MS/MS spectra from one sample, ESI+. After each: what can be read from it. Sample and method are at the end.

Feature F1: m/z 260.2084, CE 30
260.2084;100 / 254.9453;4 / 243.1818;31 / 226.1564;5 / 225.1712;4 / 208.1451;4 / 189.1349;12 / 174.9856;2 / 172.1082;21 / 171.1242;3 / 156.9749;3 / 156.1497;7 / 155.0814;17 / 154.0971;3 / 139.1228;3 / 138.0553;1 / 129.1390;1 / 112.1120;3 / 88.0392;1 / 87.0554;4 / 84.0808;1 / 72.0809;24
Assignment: Formula C11H25N5O2 ([M+H]+), rings plus double bonds: 2. No structure assigned. Retention time: 611 s.
Peak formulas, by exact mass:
- 72.0809 C4H10N+
- 84.0808 C5H10N+
- 87.0554 C3H7N2O+
- 112.1120 C7H14N+
- 138.0553 C7H8NO2+
- 139.1228 C8H15N2+
- 156.1497 C8H18N3+
- 171.1242 C7H15N4O+ (loss of C4H11NO)
- 172.1082 C7H14N3O2+ (loss of C4H12N2)
- 189.1349 C7H17N4O2+ (loss of C4H9N)
- 225.1712 C11H21N4O+ (loss of H2O + NH3)
- 243.1818 C11H23N4O2+ (loss of NH3)
- 260.2084 precursor

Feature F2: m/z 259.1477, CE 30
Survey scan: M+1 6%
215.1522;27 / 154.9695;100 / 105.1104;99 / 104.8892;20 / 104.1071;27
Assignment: No annotation. Retention time: 761 s.

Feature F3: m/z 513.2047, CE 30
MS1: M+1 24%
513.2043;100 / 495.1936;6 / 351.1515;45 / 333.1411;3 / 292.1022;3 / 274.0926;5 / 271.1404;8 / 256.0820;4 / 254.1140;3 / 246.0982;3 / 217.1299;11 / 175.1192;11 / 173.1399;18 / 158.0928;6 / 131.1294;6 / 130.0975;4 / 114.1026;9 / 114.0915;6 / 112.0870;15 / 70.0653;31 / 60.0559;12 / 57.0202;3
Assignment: Ion C18H33N4O13+, likely [M+H]+ of C18H32N4O13; structure open. (p = 0.96). Retention time: 599 s.
Peak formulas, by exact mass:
- 70.0653 C4H8N+
- 112.0870 C5H10N3+
- 114.0915 C6H12NO+
- 114.1026 C5H12N3+
- 130.0975 C5H12N3O+
- 131.1294 C5H15N4+
- 158.0928 C6H12N3O2+
- 173.1399 C7H17N4O+
- 175.1192 C6H15N4O2+
- 217.1299 C8H17N4O3+
- 246.0982 C10H16NO6+
- 254.1140 C11H16N3O4+
- 256.0820 C11H14NO6+
- 271.1404 C11H19N4O4+
- 274.0926 C11H16NO7+
- 292.1022 C11H18NO8+
- 333.1411 C12H21N4O7+
- 351.1515 C12H23N4O8+
- 495.1936 C18H31N4O12+ (loss of H2O)
- 513.2043 precursor

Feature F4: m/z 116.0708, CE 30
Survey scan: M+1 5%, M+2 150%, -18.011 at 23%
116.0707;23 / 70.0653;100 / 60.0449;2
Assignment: [M+H]+ of C5H9NO2: Proline, O=C(O)C1CCCN1. Likely class: Carboxylic acids and derivatives. (p = 0.92). Retention time: 896 s.
Peak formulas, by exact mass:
- 70.0653 C4H8N+ pyrrolinium (proline/pyrrolidine immonium)
- 116.0707 precursor
Chance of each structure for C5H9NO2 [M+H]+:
- Proline, O=C(O)C1CCCN1: 92%
- other: 8%

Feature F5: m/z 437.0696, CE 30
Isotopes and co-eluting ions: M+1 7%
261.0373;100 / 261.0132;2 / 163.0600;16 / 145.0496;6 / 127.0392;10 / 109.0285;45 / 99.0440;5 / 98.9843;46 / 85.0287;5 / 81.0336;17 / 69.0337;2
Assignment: Ion C12H22O15P+, likely [M+H]+ of C12H21O15P; structure open. Likely class: Organooxygen compounds. (p = 0.99). Retention time: 632 s.
Peak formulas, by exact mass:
- 81.0336 C5H5O+
- 85.0287 C4H5O2+
- 98.9843 H4O4P+
- 99.0440 C5H7O2+
- 109.0285 C6H5O2+
- 127.0392 C6H7O3+
- 145.0496 C6H9O4+
- 163.0600 C6H11O5+
- 261.0373 C6H14O9P+
Chance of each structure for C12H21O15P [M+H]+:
- O=C(O)C1OC(OC2C(O)C(O)C(O)C(OP(=O)(O)O)C2O)C(O)C(O)C1O (in silico): 6%
- O=C(O)C1OC(OC2C(O)C(O)C(O)C(O)C2OP(=O)(O)O)C(O)C(O)C1O (in silico): 5%
- other: 89%

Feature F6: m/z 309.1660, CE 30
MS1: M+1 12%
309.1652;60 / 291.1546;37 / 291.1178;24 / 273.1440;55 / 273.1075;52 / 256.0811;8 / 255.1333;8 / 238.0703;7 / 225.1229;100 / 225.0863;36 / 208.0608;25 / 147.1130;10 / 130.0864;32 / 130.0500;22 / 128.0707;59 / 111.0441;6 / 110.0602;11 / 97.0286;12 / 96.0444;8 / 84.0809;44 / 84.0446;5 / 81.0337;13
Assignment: Ion C12H25N2O7+, likely [M+H]+ of C12H24N2O7; structure open. (p = 0.96). Retention time: 596 s.
Peak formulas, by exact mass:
- 81.0337 C5H5O+
- 84.0446 C4H6NO+
- 84.0809 C5H10N+
- 96.0444 C5H6NO+
- 97.0286 C5H5O2+
- 110.0602 C6H8NO+
- 111.0441 C6H7O2+
- 128.0707 C6H10NO2+
- 130.0500 C5H8NO3+
- 130.0864 C6H12NO2+
- 147.1130 C6H15N2O2+
- 225.0863 C10H13N2O4+ (loss of C2H12O3)
- 225.1229 C11H17N2O3+ (loss of CH8O4)
- 255.1333 C12H19N2O4+ (loss of 3 H2O)
- 273.1440 C12H21N2O5+ (loss of 2 H2O)
- 291.1546 C12H23N2O6+ (loss of H2O)
- 309.1652 precursor
Chance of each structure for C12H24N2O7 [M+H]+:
- fructosyl-lysine, NC(CCCCNCC(=O)C(O)C(O)C(O)CO)C(=O)O: 27%
- e-Fructoselysine, NC(CCCCNCC1(O)OC(CO)C(O)C1O)C(=O)O: 4%
- other: 69%

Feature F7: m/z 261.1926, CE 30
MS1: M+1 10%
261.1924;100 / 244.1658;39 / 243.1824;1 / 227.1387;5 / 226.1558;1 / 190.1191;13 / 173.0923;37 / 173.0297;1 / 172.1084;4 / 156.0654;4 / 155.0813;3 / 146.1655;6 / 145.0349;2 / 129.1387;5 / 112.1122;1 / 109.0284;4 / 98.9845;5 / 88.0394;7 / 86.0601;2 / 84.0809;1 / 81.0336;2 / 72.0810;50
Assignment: Ion C11H25N4O3+, likely [M+H]+ of C11H24N4O3; structure open. Likely class: Carboxylic acids and derivatives. (p = 1.00). Retention time: 608 s.
Peak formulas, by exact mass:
- 72.0810 C4H10N+
- 81.0336 C5H5O+
- 86.0601 C4H8NO+
- 88.0394 C3H6NO2+
- 109.0284 C6H5O2+
- 129.1387 C7H17N2+
- 146.1655 C7H20N3+
- 172.1084 C7H14N3O2+ (loss of C4H11NO)
- 173.0923 C7H13N2O3+ (loss of C4H12N2)
- 190.1191 C7H16N3O3+ (loss of C4H9N)
- 244.1658 C11H22N3O3+ (loss of NH3)
- 261.1924 precursor
Chance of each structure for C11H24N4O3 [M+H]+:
- NCCCCNCCCNC(=O)C(N)CC(=O)O (in silico): 16%
- other: 84%

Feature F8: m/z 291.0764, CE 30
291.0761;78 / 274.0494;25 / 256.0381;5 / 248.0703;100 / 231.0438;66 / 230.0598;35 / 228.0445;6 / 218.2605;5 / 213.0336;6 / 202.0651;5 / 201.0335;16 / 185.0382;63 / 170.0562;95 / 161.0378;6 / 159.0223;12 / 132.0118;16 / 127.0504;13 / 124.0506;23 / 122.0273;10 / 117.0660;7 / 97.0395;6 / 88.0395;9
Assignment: Ion C9H15N4O5S+, likely [M+H]+ of C9H14N4O5S; structure open. Likely class: Carboxylic acids and derivatives. (p = 0.94). Retention time: 608 s.
Peak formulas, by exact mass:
- 88.0395 C3H6NO2+
- 97.0395 C4H5N2O+
- 117.0660 C4H9N2O2+
- 122.0273 C3H8NO2S+
- 124.0506 C5H6N3O+
- 127.0504 C5H7N2O2+
- 132.0118 C4H6NO2S+
- 159.0223 C5H7N2O2S+
- 161.0378 C5H9N2O2S+
- 170.0562 C6H8N3O3+
- 185.0382 C7H9N2O2S+
- 201.0335 C7H9N2O3S+ (loss of C2H6N2O2)
- 202.0651 C7H12N3O2S+ (loss of C2H3NO3)
- 213.0336 C8H9N2O3S+ (loss of CH6N2O2)
- 228.0445 C8H10N3O3S+ (loss of CH5NO2)
- 230.0598 C8H12N3O3S+ (loss of CH3NO2)
- 231.0438 C8H11N2O4S+ (loss of CH4N2O)
- 248.0703 C8H14N3O4S+ (loss of HNCO)
- 256.0381 C9H10N3O4S+ (loss of H2O + NH3)
- 274.0494 C9H12N3O5S+ (loss of NH3)
- 291.0761 precursor

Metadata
Species: Arabidopsis thaliana
MS platform: Thermo Q Exactive HF hybrid Orbitrap
Run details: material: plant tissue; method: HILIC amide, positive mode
Data set: Arabidopsis Nit1 knockout metabolomics
